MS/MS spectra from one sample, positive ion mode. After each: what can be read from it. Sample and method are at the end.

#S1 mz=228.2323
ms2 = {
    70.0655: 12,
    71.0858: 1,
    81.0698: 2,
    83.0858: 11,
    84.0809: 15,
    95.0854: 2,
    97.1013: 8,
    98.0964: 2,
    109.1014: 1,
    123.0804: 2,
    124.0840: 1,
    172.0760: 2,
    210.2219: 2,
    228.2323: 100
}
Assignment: Likely formula C14H29NO ([M+H]+, ion C14H30NO+). Confidence 0.96. It comes off at 14.2 min.
Assigned peaks: 228.2323: C14H30NO+ precursor; 210.2219: C14H28N+ loss of H2O; 109.1014: C8H13+; 98.0964: C6H12N+; 97.1013: C7H13+; 95.0854: C7H11+; 84.0809: C5H10N+; 83.0858: C6H11+; 81.0698: C6H9+; 71.0858: C5H11+; 70.0655: C4H8N+
Ranked candidates for C14H29NO [M+H]+: N-tetradecylidenehydroxylamine, CCCCCCCCCCCCCC=NO, p=15%; not listed, p=85%

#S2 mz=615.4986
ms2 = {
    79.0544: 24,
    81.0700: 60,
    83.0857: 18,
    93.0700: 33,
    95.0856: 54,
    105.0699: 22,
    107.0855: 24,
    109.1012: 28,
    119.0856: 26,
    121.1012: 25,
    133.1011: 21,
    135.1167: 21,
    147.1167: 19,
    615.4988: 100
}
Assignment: Ion formula C39H67O5+; adduct and structure open. Likely class: Glycerolipids. Confidence 0.99. It comes off at 14.2 min.
Assigned peaks: 615.4988: C39H67O5+ precursor; 147.1167: C11H15+; 135.1167: C10H15+; 133.1011: C10H13+; 121.1012: C9H13+; 119.0856: C9H11+; 109.1012: C8H13+; 107.0855: C8H11+; 105.0699: C8H9+; 95.0856: C7H11+; 93.0700: C7H9+; 83.0857: C6H11+; 81.0700: C6H9+; 79.0544: C6H7+

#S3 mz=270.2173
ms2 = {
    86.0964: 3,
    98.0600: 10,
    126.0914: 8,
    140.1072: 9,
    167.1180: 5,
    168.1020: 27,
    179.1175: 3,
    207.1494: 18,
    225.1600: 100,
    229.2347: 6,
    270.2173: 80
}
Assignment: Likely formula C14H27N3O2 ([M+H]+, ion C14H28N3O2+). Confidence 0.90. It comes off at 14.3 min.
Assigned peaks: 270.2173: C14H28N3O2+ precursor; 225.1600: C12H21N2O2+ loss of C2H7N; 207.1494: C12H19N2O+ loss of C2H9NO; 168.1020: C9H14NO2+; 167.1180: C9H15N2O+; 140.1072: C8H14NO+; 126.0914: C7H12NO+; 98.0600: C5H8NO+

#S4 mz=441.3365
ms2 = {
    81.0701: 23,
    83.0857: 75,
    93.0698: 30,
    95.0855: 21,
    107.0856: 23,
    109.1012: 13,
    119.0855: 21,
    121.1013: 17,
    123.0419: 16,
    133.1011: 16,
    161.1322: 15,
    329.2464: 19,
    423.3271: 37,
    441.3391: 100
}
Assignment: Unassigned. It comes off at 14.3 min.

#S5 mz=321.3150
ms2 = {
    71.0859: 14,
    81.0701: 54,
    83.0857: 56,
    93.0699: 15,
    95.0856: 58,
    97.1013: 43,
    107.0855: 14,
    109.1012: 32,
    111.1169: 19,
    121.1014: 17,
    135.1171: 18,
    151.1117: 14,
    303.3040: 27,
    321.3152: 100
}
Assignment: Ion formula C22H41O+; adduct and structure open. Likely class: Fatty Acyls. Confidence 1.00. It comes off at 14.3 min.
Assigned peaks: 321.3152: C22H41O+ precursor; 303.3040: C22H39+ loss of H2O; 151.1117: C10H15O+; 135.1171: C10H15+; 121.1014: C9H13+; 111.1169: C8H15+; 109.1012: C8H13+; 107.0855: C8H11+; 97.1013: C7H13+; 95.0856: C7H11+; 93.0699: C7H9+; 83.0857: C6H11+; 81.0701: C6H9+; 71.0859: C5H11+

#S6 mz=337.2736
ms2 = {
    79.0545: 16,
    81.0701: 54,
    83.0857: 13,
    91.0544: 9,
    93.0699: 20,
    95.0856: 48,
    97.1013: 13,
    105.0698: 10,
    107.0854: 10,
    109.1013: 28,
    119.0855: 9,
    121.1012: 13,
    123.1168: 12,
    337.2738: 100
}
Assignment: Ion formula C21H37O3+; adduct and structure open. Confidence 1.00. It comes off at 14.5 min.
Assigned peaks: 337.2738: C21H37O3+ precursor; 123.1168: C9H15+; 121.1012: C9H13+; 119.0855: C9H11+; 109.1013: C8H13+; 107.0854: C8H11+; 105.0698: C8H9+; 97.1013: C7H13+; 95.0856: C7H11+; 93.0699: C7H9+; 91.0544: C7H7+; 83.0857: C6H11+; 81.0701: C6H9+; 79.0545: C6H7+

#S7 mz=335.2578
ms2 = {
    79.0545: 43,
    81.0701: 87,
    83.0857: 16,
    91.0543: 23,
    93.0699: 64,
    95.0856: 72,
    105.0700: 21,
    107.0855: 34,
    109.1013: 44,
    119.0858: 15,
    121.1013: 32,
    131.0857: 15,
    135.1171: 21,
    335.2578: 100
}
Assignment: Ion formula C21H35O3+; adduct and structure open. Confidence 1.00. It comes off at 14.5 min.
Assigned peaks: 335.2578: C21H35O3+ precursor; 135.1171: C10H15+; 131.0857: C10H11+; 121.1013: C9H13+; 119.0858: C9H11+; 109.1013: C8H13+; 107.0855: C8H11+; 105.0700: C8H9+; 95.0856: C7H11+; 93.0699: C7H9+; 91.0543: C7H7+; 83.0857: C6H11+; 81.0701: C6H9+; 79.0545: C6H7+

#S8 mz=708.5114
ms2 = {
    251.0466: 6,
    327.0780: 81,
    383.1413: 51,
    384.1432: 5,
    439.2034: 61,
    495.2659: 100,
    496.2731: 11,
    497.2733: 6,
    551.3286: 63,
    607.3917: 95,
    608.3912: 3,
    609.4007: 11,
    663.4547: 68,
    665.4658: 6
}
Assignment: No annotation. It comes off at 14.5 min.

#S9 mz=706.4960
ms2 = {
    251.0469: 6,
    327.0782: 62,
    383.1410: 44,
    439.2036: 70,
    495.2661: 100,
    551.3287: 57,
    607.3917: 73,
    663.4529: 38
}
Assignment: Unknown. It comes off at 14.6 min.

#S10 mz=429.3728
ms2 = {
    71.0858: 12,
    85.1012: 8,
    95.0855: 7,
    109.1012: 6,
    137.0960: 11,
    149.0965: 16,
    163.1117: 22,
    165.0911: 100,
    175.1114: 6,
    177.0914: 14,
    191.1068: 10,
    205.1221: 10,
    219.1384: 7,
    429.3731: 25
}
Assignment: Ion formula C29H49O2+; adduct and structure open. Likely class: Prenol lipids. Confidence 0.98. It comes off at 14.6 min.
Assigned peaks: 429.3731: C29H49O2+ precursor; 219.1384: C14H19O2+; 205.1221: C13H17O2+; 191.1068: C12H15O2+; 177.0914: C11H13O2+; 175.1114: C12H15O+; 165.0911: C10H13O2+; 163.1117: C11H15O+; 149.0965: C10H13O+; 137.0960: C9H13O+; 109.1012: C8H13+; 95.0855: C7H11+; 85.1012: C6H13+; 71.0858: C5H11+

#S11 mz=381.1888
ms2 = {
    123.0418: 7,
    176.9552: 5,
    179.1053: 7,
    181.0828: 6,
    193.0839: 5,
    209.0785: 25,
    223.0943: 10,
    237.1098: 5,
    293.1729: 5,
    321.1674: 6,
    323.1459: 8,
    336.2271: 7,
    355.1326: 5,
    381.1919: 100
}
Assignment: Unassigned. It comes off at 14.8 min.

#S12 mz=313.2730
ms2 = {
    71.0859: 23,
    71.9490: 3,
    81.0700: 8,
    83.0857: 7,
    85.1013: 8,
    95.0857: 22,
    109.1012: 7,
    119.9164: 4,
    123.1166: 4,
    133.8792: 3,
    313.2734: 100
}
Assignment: Ion formula C19H37O3+; adduct and structure open. Likely class: Glycerolipids. Confidence 1.00. It comes off at 15.1 min.
Assigned peaks: 313.2734: C19H37O3+ precursor; 123.1166: C9H15+; 109.1012: C8H13+; 95.0857: C7H11+; 85.1013: C6H13+; 83.0857: C6H11+; 81.0700: C6H9+; 71.0859: C5H11+

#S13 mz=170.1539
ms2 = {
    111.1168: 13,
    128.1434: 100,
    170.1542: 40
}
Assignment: Likely formula C10H19NO ([M+H]+, ion C10H20NO+). Confidence 0.93. It comes off at 15.3 min.
Assigned peaks: 170.1542: C10H20NO+ precursor; 128.1434: C8H18N+ loss of C2H2O; 111.1168: C8H15+ loss of C2H5NO

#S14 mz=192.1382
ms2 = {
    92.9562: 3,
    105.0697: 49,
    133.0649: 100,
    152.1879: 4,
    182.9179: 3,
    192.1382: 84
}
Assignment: Ion formula C12H18NO+; adduct and structure open. Confidence 0.99. It comes off at 15.3 min.
Assigned peaks: 192.1382: C12H18NO+ precursor; 133.0649: C9H9O+ loss of C3H9N; 105.0697: C8H9+ loss of C4H9NO

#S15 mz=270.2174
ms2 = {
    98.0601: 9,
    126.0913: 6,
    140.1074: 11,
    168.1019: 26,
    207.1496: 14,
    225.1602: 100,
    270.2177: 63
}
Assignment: Likely formula C14H27N3O2 ([M+H]+, ion C14H28N3O2+). Confidence 0.90. It comes off at 15.4 min.
Assigned peaks: 270.2177: C14H28N3O2+ precursor; 225.1602: C12H21N2O2+ loss of C2H7N; 207.1496: C12H19N2O+ loss of C2H9NO; 168.1019: C9H14NO2+; 140.1074: C8H14NO+; 126.0913: C7H12NO+; 98.0601: C5H8NO+

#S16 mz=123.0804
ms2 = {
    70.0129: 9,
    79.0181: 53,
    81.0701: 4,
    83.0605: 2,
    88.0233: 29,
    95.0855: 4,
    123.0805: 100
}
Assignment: Likely formula C8H10O ([M+H]+, ion C8H11O+). Confidence 0.97. It comes off at 15.5 min.
Assigned peaks: 123.0805: C8H11O+ precursor; 95.0855: C7H11+ loss of CO; 81.0701: C6H9+ loss of C2H2O; 79.0181: C5H3O+ loss of C3H8

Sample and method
Organism or sample type: Ampelomyces
Instrument: Q Exactive
Preparation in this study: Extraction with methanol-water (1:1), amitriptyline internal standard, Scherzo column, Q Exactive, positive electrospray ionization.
This injection: extract: methanol-water (1:1); material: fungal Mycelia; method: Scherzo column, positive ESI, Q Exactive; time: 1 month
Study: Tomato Endophyte Positive Mode
